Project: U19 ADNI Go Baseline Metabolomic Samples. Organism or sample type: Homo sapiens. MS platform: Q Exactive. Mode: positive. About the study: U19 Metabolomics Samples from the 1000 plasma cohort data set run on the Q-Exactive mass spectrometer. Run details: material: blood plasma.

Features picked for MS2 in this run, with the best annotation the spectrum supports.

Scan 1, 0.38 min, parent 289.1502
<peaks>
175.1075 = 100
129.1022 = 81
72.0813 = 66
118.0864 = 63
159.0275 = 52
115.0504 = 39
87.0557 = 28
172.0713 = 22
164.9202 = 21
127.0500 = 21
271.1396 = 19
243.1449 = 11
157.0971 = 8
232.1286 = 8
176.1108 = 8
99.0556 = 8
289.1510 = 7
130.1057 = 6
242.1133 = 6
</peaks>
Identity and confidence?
Likely formula C11H20N4O5 ([M+H]+, ion C11H21N4O5+). Likely class: Polypeptides.
Candidates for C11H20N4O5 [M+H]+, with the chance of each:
- CC(C)C(NC(=O)CNC(=O)CNC(=O)CN)C(=O)O (in silico): 0.22
- none of these: 0.78
Annotated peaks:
- 72.0813 C4H10N+
- 87.0557 C3H7N2O+
- 99.0556 C4H7N2O+
- 115.0504 C4H7N2O2+
- 118.0864 C5H12NO2+
- 127.0500 C5H7N2O2+
- 129.1022 C6H13N2O+
- 157.0971 C7H13N2O2+
- 159.0275 C4H5N3O4+•
- 172.0713 C6H10N3O3+
- 175.1075 C7H15N2O3+
- 232.1286 C9H18N3O4+ loss of C2H3NO
- 242.1133 C10H16N3O4+ loss of CH5NO
- 243.1449 C10H19N4O3+ loss of CH2O2
- 271.1396 C11H19N4O4+ loss of H2O
- 289.1510 C11H21N4O5+ (precursor)

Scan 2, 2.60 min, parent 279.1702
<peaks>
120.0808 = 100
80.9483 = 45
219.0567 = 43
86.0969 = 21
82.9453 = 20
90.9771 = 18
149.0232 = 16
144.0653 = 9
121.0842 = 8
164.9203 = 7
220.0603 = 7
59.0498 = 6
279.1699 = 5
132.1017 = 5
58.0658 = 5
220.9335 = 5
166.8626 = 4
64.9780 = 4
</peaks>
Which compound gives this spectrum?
Likely formula C15H22N2O3 ([M+H]+, ion C15H23N2O3+). Likely class: Carboxylic acids and derivatives.
Annotated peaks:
- 58.0658 C3H8N+
- 59.0498 C3H7O+
- 86.0969 C5H12N+
- 120.0808 C8H10N+
- 132.1017 C6H14NO2+
- 144.0653 C6H10NO3+
- 149.0232 C8H5O3+
- 279.1699 C15H23N2O3+ (precursor)

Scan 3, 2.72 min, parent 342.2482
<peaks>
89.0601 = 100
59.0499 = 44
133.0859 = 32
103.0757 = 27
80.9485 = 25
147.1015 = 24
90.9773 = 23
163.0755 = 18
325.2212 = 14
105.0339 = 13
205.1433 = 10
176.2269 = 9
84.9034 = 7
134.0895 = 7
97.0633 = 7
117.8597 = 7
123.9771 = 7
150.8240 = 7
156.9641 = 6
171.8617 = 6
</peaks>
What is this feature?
Likely formula C15H32O7 ([M+NH4]+, ion C15H36NO7+). Likely class: Organooxygen compounds.
Candidates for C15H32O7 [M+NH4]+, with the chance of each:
- CCOCCOCCOCCOCCOCCOCCOC: 0.11
- COCCOCCCOCCOCCOCCOCCOC (in silico): 0.08
- OCCCOCCCOCCCOCCOCCOCCO (in silico): 0.03
- none of these: 0.78
Annotated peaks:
- 59.0499 C3H7O+
- 89.0601 C4H9O2+
- 103.0757 C5H11O2+
- 105.0339 C7H5O+
- 133.0859 C6H13O3+
- 147.1015 C7H15O3+
- 163.0755 C10H11O2+

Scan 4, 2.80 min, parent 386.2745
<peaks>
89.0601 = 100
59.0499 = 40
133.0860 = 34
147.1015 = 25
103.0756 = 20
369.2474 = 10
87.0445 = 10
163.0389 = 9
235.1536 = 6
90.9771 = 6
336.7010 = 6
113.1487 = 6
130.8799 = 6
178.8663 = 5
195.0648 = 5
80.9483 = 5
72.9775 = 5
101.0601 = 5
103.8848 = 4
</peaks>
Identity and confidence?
Likely formula C17H36O8 ([M+NH4]+, ion C17H40NO8+). Likely class: Organooxygen compounds.
Annotated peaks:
- 59.0499 C3H7O+
- 87.0445 C4H7O2+
- 89.0601 C4H9O2+
- 101.0601 C5H9O2+
- 103.0756 C5H11O2+
- 133.0860 C6H13O3+
- 147.1015 C7H15O3+
- 369.2474 C17H37O8+ loss of NH3

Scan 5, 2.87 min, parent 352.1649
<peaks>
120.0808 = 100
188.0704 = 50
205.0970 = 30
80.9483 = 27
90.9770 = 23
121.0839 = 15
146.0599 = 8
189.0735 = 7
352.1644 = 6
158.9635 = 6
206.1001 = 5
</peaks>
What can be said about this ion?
H-phe-trp-oh, NC(Cc1ccccc1)C(=O)NC(Cc1c[nH]c2ccccc12)C(=O)O or a close isomer (C20H21N3O3, [M+H]+). Likely class: Carboxylic acids and derivatives.
Candidates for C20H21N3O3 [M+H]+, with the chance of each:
- H-phe-trp-oh, NC(Cc1ccccc1)C(=O)NC(Cc1c[nH]c2ccccc12)C(=O)O: 0.99
- none of these: 0.01
Annotated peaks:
- 120.0808 C8H10N+
- 146.0599 C9H8NO+
- 188.0704 C11H10NO2+
- 205.0970 C11H13N2O2+
- 352.1644 C20H22N3O3+ (precursor)

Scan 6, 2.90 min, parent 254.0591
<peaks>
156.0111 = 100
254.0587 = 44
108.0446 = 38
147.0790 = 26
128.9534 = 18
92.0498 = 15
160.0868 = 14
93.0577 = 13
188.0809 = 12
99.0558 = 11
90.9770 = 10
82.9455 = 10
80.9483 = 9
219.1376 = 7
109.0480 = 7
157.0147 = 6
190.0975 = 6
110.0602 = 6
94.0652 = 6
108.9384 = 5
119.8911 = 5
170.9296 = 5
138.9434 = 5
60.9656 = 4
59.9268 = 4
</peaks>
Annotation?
Likely formula C10H11N3O3S ([M+H]+, ion C10H12N3O3S+). Likely class: Benzene and substituted derivatives.
Annotated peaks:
- 92.0498 C6H6N+
- 93.0577 C6H7N+•
- 94.0652 C6H8N+
- 99.0558 C4H7N2O+
- 108.0446 C6H6NO+
- 110.0602 C6H8NO+
- 147.0790 C8H9N3+•
- 156.0111 C6H6NO2S+ loss of C4H6N2O
- 160.0868 C9H10N3+ loss of CH2O3S
- 190.0975 C10H12N3O+ loss of O2S
- 254.0587 C10H12N3O3S+ (precursor)

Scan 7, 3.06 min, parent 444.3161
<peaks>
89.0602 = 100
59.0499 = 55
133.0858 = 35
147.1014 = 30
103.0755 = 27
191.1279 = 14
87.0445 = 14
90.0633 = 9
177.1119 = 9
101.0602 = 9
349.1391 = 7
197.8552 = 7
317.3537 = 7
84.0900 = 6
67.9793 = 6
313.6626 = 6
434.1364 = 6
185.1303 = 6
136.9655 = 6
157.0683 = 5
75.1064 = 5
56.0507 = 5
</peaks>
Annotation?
Likely formula C20H42O9 ([M+NH4]+, ion C20H46NO9+). Likely class: Organooxygen compounds.
Annotated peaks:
- 59.0499 C3H7O+
- 87.0445 C4H7O2+
- 89.0602 C4H9O2+
- 101.0602 C5H9O2+
- 103.0755 C5H11O2+
- 133.0858 C6H13O3+
- 147.1014 C7H15O3+
- 177.1119 C8H17O4+
- 191.1279 C9H19O4+

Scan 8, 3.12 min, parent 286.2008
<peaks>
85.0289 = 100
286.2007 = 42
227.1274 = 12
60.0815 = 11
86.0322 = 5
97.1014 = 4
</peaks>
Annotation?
The ion is C15H28NO4+. Likely class: Fatty Acyls.
Annotated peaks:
- 60.0815 C3H10N+
- 85.0289 C4H5O2+
- 97.1014 C7H13+
- 227.1274 C12H19O4+ loss of C3H9N
- 286.2007 C15H28NO4+ (precursor)
